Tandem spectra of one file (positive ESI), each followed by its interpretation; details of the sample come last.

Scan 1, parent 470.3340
{244.166; 999 (C11H22N3O3+) / 86.097; 535 (C5H12N+) / 70.066; 475 (C4H8N+) / 129.102; 305 (C6H13N2O+) / 470.333; 258 (precursor) / 84.081; 253 (C5H10N+) / 147.113; 224 (C6H15N2O2+) / 226.155; 165 (C11H20N3O2+) / 199.181; 133 (C11H23N2O+) / 101.107; 95 (C5H13N2+)}
ID: Ion formula C23H44N5O5+; adduct and structure open. Class: Polypeptides. (p = 1.00). It comes off at 152 s.

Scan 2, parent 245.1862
{70.066; 999 (C4H8N+) / 72.081; 832 (C4H10N+) / 86.096; 529 (C5H12N+) / 146.118; 512 (C7H16NO2+) / 138.037; 339 / 94.065; 191 (C6H8N+) / 71.069; 169 / 155.081; 71 / 110.072; 60 / 142.017; 50}
ID: C12H25N2O3+; most likely C12H24N2O3 as [M+H]+. No structure assigned. Class: Carboxylic acids and derivatives. (p = 0.91). It comes off at 156 s.

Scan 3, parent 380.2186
{187.144; 999 (C9H19N2O2+) / 86.097; 440 (C5H12N+) / 101.071; 189 (C4H9N2O+) / 215.138; 80 (C10H19N2O3+) / 70.066; 78 (C4H8N+) / 120.081; 73 (C8H10N+) / 129.102; 71 (C6H13N2O+) / 143.118; 69 (C7H15N2O+) / 84.081; 65 (C5H10N+) / 166.087; 64 (C9H12NO2+)}
ID: C19H30N3O5+; most likely C19H29N3O5 as [M+H]+. No structure assigned. (p = 0.97). It comes off at 175 s.
Ranked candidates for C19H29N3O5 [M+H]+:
- Thr-Ile-Phe, CCC(C)C(NC(=O)C(N)C(C)O)C(=O)NC(Cc1ccccc1)C(=O)O 0.44
- Thr-Leu-Phe, CC(C)CC(NC(=O)C(N)C(C)O)C(=O)NC(Cc1ccccc1)C(=O)O 0.07
- not listed 0.49

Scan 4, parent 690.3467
{70.065; 999 (C4H8N+) / 169.134; 545 (C9H17N2O+) / 72.081; 251 (C4H10N+) / 312.153; 187 / 311.169; 89 (C9H23N6O6+) / 197.129; 79 (C10H17N2O2+) / 600.457; 68 / 215.103; 64 (C9H15N2O4+) / 217.942; 60 / 631.354; 60}
ID: C32H48N7O10+; most likely C32H47N7O10 as [M+H]+. No structure assigned. Class: Carboxylic acids and derivatives. (p = 0.94). It comes off at 178 s.
Ranked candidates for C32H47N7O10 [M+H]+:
- CC(C)C(N)C(=O)NC(CC(=O)O)C(=O)N1CCCC1C(=O)NC(C(=O)NC(CC(N)=O)C(=O)NC(Cc1ccccc1)C(=O)O)C(C)C (in silico) 0.21
- not listed 0.79

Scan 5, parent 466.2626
{126.022; 999 (C2H8NO3S+) / 281.226; 642 (C21H29+) / 323.237; 513 (C23H31O+) / 466.262; 367 (precursor) / 448.251; 320 (C25H38NO4S+) / 161.132; 261 (C12H17+) / 159.117; 237 (C12H15+) / 147.117; 167 (C11H15+) / 305.225; 157 / 173.133; 154 (C13H17+)}
ID: Ion formula C25H40NO5S+; adduct and structure open. Class: Steroids and steroid derivatives. (p = 0.99). It comes off at 202 s.

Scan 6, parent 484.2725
{126.022; 999 (C2H8NO3S+) / 323.237; 208 (C23H31O+) / 466.263; 192 (C25H40NO5S+) / 341.248; 146 (C23H33O2+) / 159.117; 119 (C12H15+) / 281.227; 86 / 305.226; 82 (C23H29+) / 109.101; 74 (C8H13+) / 199.149; 71 (C15H19+) / 95.086; 66 (C7H11+)}
ID: Level 3: related to the [M+H-H2O]+ ion of taurohyocholic acid, CC(CCC(=O)NCCS(=O)(=O)O)C1CCC2C3C(O)C(O)C4CC(O)CCC4(C)C3CCC12C, with -CH2 (-14.0157 Da). Ion formula C25H42NO6S+. The formula is firmer than the structure. It comes off at 205 s.

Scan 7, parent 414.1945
{151.075; 999 (C9H11O2+) / 126.022; 556 (C2H8NO3S+) / 191.107; 287 (C12H15O2+) / 264.126; 243 (C11H22NO4S+) / 289.179; 115 (C18H25O3+) / 276.126; 65 (C12H22NO4S+) / 123.117; 64 (C9H15+) / 271.170; 45 (C18H23O2+) / 163.075; 38 / 139.112; 38}
ID: C20H32NO6S+; most likely C20H31NO6S as [M+H]+. No structure assigned. Class: Benzopyrans. (p = 0.99). It comes off at 209 s.
Ranked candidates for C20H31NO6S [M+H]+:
- Cc1c(O)cc2c(c1C)OC(C)(CCCC(C)C(=O)NCCS(=O)(=O)O)CC2 (in silico) 0.21
- not listed 0.79

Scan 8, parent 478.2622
{126.022; 999 (C2H8NO3S+) / 353.248; 496 (C24H33O2+) / 335.237; 422 (C24H31O+) / 175.112; 288 (C12H15O+) / 159.117; 268 (C12H15+) / 478.262; 253 (precursor) / 157.101; 202 (C12H13+) / 208.064; 150 (C7H14NO4S+) / 317.226; 141 (C24H29+) / 460.252; 120 (C26H38NO4S+)}
ID: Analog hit: taurohyocholic acid | CC(CCC(=O)NCCS(=O)(=O)O)C1CCC2C3C(O)C(O)C4CC(O)CCC4(C)C3CCC12C | [M+H-2H2O]+ | delta -2.0157 | -H2. That gives C26H40NO5S+. The link is tentative. It comes off at 213 s.

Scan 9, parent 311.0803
{311.080; 999 (precursor) / 156.077; 919 (C6H10N3O2+) / 156.011; 738 (C6H6NO2S+) / 108.044; 411 (C6H6NO+) / 245.103; 213 (C12H13N4O2+) / 218.023; 138 (C6H8N3O4S+) / 68.050; 71 / 92.049; 64 (C6H6N+) / 155.069; 60 / 173.058; 42}
ID: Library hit: Sulfadimethoxine; C12H14N4O4S; [M+H]+; COc1cc(NS(=O)(=O)c2ccc(N)cc2)nc(OC)n1. Alternative with the same formula: Sulfadoxine (COc1ncnc(NS(=O)(=O)c2ccc(N)cc2)c1OC). Compound class: Benzenoids / Benzene and substituted derivatives. It comes off at 215 s.

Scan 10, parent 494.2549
{351.232; 999 (C24H31O2+) / 126.022; 978 (C2H8NO3S+) / 333.221; 867 (C24H29O+) / 209.133; 695 (C16H17+) / 494.257; 517 (precursor) / 369.243; 474 / 476.246; 356 (C26H38NO5S+) / 227.143; 260 (C16H19O+) / 315.211; 258 (C24H27+) / 208.064; 215 (C7H14NO4S+)}
ID: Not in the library, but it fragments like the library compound (CC(CCC(=O)NCCS(=O)(=O)O)C1CCC2C3C=CC4CC(=O)CCC4(C)C3CC(O)C12C) offset by -2.0157 = -H2. Formula C26H39NO6S, [M+H]+. The link is tentative. It comes off at 217 s.

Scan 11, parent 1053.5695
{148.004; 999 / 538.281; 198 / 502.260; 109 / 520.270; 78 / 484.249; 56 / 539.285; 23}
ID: Ion formula C52H90N2NaO14S2+; adduct and structure open. (p = 1.00). It comes off at 218 s.
Ranked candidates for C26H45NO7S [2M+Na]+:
- taurohyocholic acid, CC(CCC(=O)NCCS(=O)(=O)O)C1CCC2C3C(O)C(O)C4CC(O)CCC4(C)C3CCC12C 0.13
- Taurocholic acid, CC(CCC(=O)NCCS(=O)(=O)O)C1CCC2C3C(O)CC4CC(O)CCC4(C)C3CC(O)C12C 0.07
- not listed 0.80

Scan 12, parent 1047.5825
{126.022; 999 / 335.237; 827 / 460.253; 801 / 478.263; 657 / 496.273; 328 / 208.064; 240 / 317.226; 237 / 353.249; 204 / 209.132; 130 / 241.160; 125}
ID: No annotation. It comes off at 218 s.

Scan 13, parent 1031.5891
{126.022; 999 (C2H8NO3S+) / 480.278; 474 (C26H42NO5S+) / 462.268; 341 (C26H40NO4S+) / 337.252; 288 / 319.242; 127 / 355.264; 127 (C24H35O2+) / 159.117; 109 (C12H15+) / 161.133; 100 (C12H17+) / 208.064; 90 (C7H14NO4S+) / 199.148; 57 (C15H19+)}
ID: Ion formula C52H91N2O14S2+; adduct and structure open. Class: Steroids and steroid derivatives. (p = 1.00). It comes off at 219 s.
Ranked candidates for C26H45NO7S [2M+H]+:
- taurohyocholic acid, CC(CCC(=O)NCCS(=O)(=O)O)C1CCC2C3C(O)C(O)C4CC(O)CCC4(C)C3CCC12C 0.30
- not listed 0.70

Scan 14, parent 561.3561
{126.022; 999 (C2H8NO3S+) / 480.278; 407 (C26H42NO5S+) / 462.268; 392 (C26H40NO4S+) / 337.252; 308 (C16H37N2O3S+) / 319.241; 129 (C16H35N2O2S+) / 159.117; 124 (C12H15+) / 355.264; 120 / 161.133; 97 (C12H17+) / 208.064; 95 (C7H14NO4S+) / 481.282; 93}
ID: Best ion formula, uncertain: C28H53N2O7S+. (p = 0.68). It comes off at 219 s.
Ranked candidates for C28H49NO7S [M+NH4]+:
- CCC1C(O)C2C3CCC(C(C)CCC(=O)NCCS(=O)(=O)O)C3(C)CC(O)C2C2(C)CCC(O)CC12 0.10
- COC1(OC)CCC2(C)C(CC(O)C3C2CCC2(C)C(C(C)CCC(=O)NCCS(=O)(=O)O)CCC32)C1 (in silico) 0.06
- not listed 0.84

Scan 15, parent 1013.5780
{126.022; 999 (C2H8NO3S+) / 480.278; 456 (C26H42NO5S+) / 462.267; 407 (C26H40NO4S+) / 337.252; 320 / 319.242; 136 / 355.264; 134 (C24H35O2+) / 161.133; 127 (C12H17+) / 208.064; 110 (C7H14NO4S+) / 159.117; 103 (C12H15+) / 199.148; 73 (C15H19+)}
ID: Ion formula C52H89N2O13S2+; adduct and structure open. This ion alone may not settle the call. (p = 0.98). It comes off at 219 s.

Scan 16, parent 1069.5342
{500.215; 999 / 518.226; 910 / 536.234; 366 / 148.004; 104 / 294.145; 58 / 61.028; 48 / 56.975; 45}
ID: Unassigned. It comes off at 220 s.

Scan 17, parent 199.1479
{199.148; 999 (precursor) / 157.101; 305 (C12H13+) / 143.086; 176 (C11H11+) / 74.097; 111 / 171.117; 97 (C13H15+) / 105.070; 42 (C8H9+) / 119.086; 41 (C9H11+) / 100.076; 39 / 129.070; 28 (C10H9+) / 156.094; 24}
ID: Ion formula C15H19+; adduct and structure open. (p = 1.00). It comes off at 229 s.

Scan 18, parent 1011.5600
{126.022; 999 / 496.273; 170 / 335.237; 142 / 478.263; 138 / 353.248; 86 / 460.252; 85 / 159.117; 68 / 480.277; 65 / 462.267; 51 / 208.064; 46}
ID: Unassigned. It comes off at 230 s.

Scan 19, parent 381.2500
{59.050; 999 (C3H7O+) / 131.070; 794 (C6H11O3+) / 126.022; 148 / 103.075; 141 (C5H11O2+) / 257.190; 60 / 239.180; 50 / 85.065; 41 (C5H9O+) / 117.091; 26 / 208.064; 23 / 81.070; 22}
ID: C18H37O8+; most likely C18H36O8 as [M+H]+. No structure assigned. Class: Organooxygen compounds. (p = 0.95). It comes off at 230 s.
Ranked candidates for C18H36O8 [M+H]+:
- CC(O)COC(C)COC(C)COC(C)COC(C)COC(C)C(=O)O (in silico) 0.18
- CC(O)COC(C)COC(C)COC(C)C(=O)OC(C)COC(C)CO 0.05
- CC(O)COC(C)COC(C)COC(C)COC(C)COCCC(=O)O 0.03
- not listed 0.74

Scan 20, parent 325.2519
{325.252; 999 (precursor) / 307.242; 364 (C23H31+) / 161.133; 155 (C12H17+) / 95.086; 152 (C7H11+) / 147.117; 151 (C11H15+) / 109.101; 130 (C8H13+) / 81.070; 115 (C6H9+) / 159.117; 112 (C12H15+) / 93.070; 109 (C7H9+) / 107.086; 104 (C8H11+)}
ID: Ion formula C23H33O+; adduct and structure open. (p = 0.98). It comes off at 231 s.
Ranked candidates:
- CC12CCC(O)CC1=CCC1C2CCC2(C)C1CC1CCCC(=O)C12 as [M+H-H2O]+ 0.06
- CC12CCC(O)CC1CCC1C2CCC23CC4CC4C(=O)C2CCC13 as [M+H-H2O]+ 0.05
- CC12CCC3C(C(=O)CC4CC(O)CCC43C)C1CCC2CCCC=O as [M+H-2H2O]+ 0.03
- not listed 0.86

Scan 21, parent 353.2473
{353.248; 999 (precursor) / 335.237; 443 (C24H31O+) / 211.148; 207 (C16H19+) / 157.101; 149 (C12H13+) / 159.117; 127 (C12H15+) / 95.086; 125 (C7H11+) / 123.080; 125 (C8H11O+) / 101.060; 115 (C5H9O2+) / 317.228; 111 (C24H29+) / 81.070; 110 (C6H9+)}
ID: Ion formula C24H33O2+; adduct and structure open. Class: Steroids and steroid derivatives. (p = 0.99). It comes off at 233 s.

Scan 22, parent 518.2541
{148.004; 999 / 518.256; 209 (precursor) / 393.240; 110 (C24H34NaO3+) / 392.257; 33}
ID: C26H41NNaO6S+; most likely C26H41NO6S as [M+Na]+. No structure assigned. (p = 0.95). It comes off at 234 s.

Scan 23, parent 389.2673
{353.248; 999 (C24H33O2+) / 371.260; 667 (C24H35O3+) / 95.086; 265 (C7H11+) / 157.101; 260 (C12H13+) / 335.236; 181 (C24H31O+) / 105.070; 121 (C8H9+) / 211.150; 106 / 81.070; 104 (C6H9+) / 159.117; 98 (C12H15+) / 147.117; 97 (C11H15+)}
ID: Ion formula C24H37O4+; adduct and structure open. Class: Steroids and steroid derivatives. (p = 1.00). It comes off at 237 s.

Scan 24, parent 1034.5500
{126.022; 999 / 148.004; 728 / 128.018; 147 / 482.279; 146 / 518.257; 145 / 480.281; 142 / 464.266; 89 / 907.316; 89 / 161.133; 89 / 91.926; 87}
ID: Unknown. It comes off at 237 s.

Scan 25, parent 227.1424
{227.143; 999 (precursor) / 209.133; 250 (C16H17+) / 183.117; 230 (C14H15+) / 157.101; 179 (C12H13+) / 185.132; 128 (C14H17+) / 185.096; 120 (C13H13O+) / 199.148; 115 (C15H19+) / 171.117; 114 (C13H15+) / 143.086; 88 (C11H11+) / 155.086; 72 (C12H11+)}
ID: Ion formula C16H19O+; adduct and structure open. (p = 1.00). It comes off at 241 s.

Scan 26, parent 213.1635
{213.164; 999 (precursor) / 171.117; 198 (C13H15+) / 157.101; 187 (C12H13+) / 143.086; 90 (C11H11+) / 185.133; 59 (C14H17+) / 119.086; 54 (C9H11+) / 105.070; 44 (C8H9+) / 131.086; 39 (C10H11+) / 145.101; 37 (C11H13+) / 133.101; 37 (C10H13+)}
ID: Ion formula C16H21+; adduct and structure open. (p = 1.00). It comes off at 241 s.

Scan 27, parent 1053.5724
{148.004; 999 / 538.281; 330 / 413.267; 281 / 395.256; 241 / 520.270; 165 / 484.249; 163 / 502.261; 145 / 86.097; 74 (C5H12N+) / 129.102; 48 (C6H13N2O+) / 84.081; 46 (C5H10N+)}
ID: Ion formula C52H90N2NaO14S2+; adduct and structure open. (p = 1.00). It comes off at 248 s.
Ranked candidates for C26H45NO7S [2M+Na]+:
- Taurocholic acid, CC(CCC(=O)NCCS(=O)(=O)O)C1CCC2C3C(O)CC4CC(O)CCC4(C)C3CC(O)C12C 0.30
- taurohyocholic acid, CC(CCC(=O)NCCS(=O)(=O)O)C1CCC2C3C(O)C(O)C4CC(O)CCC4(C)C3CCC12C 0.06
- CC(CCC(=O)NCCS(=O)(=O)O)C1CCC2C3(O)CCC4CC(O)CCC4(C)C3CC(O)C12C 0.03
- not listed 0.61

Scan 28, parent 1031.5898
{462.267; 999 (C26H40NO4S+) / 337.253; 448 / 126.022; 387 (C2H8NO3S+) / 319.242; 224 / 480.278; 201 (C26H42NO5S+) / 209.133; 156 / 227.143; 147 (C16H19O+) / 208.064; 126 (C7H14NO4S+) / 213.164; 86 (C16H21+) / 199.148; 81 (C15H19+)}
ID: Ion formula C52H91N2O14S2+; adduct and structure open. Class: Steroids and steroid derivatives. (p = 1.00). It comes off at 249 s.
Ranked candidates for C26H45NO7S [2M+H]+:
- taurohyocholic acid, CC(CCC(=O)NCCS(=O)(=O)O)C1CCC2C3C(O)C(O)C4CC(O)CCC4(C)C3CCC12C 0.30
- not listed 0.70

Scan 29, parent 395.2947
{395.297; 999 (precursor) / 211.149; 708 (C16H19+) / 129.070; 353 (C10H9+) / 253.195; 326 (C19H25+) / 209.133; 270 (C16H17+) / 252.187; 234 (C19H24+•) / 159.118; 221 (C12H15+) / 197.133; 199 (C15H17+) / 155.086; 198 (C12H11+) / 145.101; 179 (C11H13+)}
ID: Ion formula C27H39O2+; adduct and structure open. Class: Steroids and steroid derivatives. (p = 0.99). It comes off at 252 s.

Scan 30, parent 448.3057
{76.040; 999 (C2H6NO2+) / 430.296; 444 (C26H40NO4+) / 337.253; 438 (C24H33O+) / 159.117; 307 (C12H15+) / 355.264; 296 (C24H35O2+) / 319.242; 202 (C24H31+) / 173.133; 159 (C13H17+) / 412.285; 152 (C26H38NO3+) / 199.148; 142 (C15H19+) / 161.133; 126 (C12H17+)}
ID: C26H42NO5+; most likely C26H41NO5 as [M+H]+. No structure assigned. Class: Steroids and steroid derivatives. (p = 0.97). It comes off at 252 s.
Ranked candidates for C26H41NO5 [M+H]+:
- 7-oxo-glycolithocholate, CC(CCC(=O)NCC(=O)O)C1CCC2C3C(=O)CC4CC(O)CCC4(C)C3CCC12C 0.18
- CC(CCC(=O)NCC(=O)O)C1CCC2C3CC(=O)C4CC(O)CCC4(C)C3CCC12C (in silico) 0.03
- not listed 0.79

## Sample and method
Organism or sample type: Mus musculus
Instrument: Q Exactive
Material: gallbladder
Extract: methanol-water (1:1)
Method: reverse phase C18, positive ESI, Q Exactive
Study: ABX 3D Mouse Plates 1-16
Repository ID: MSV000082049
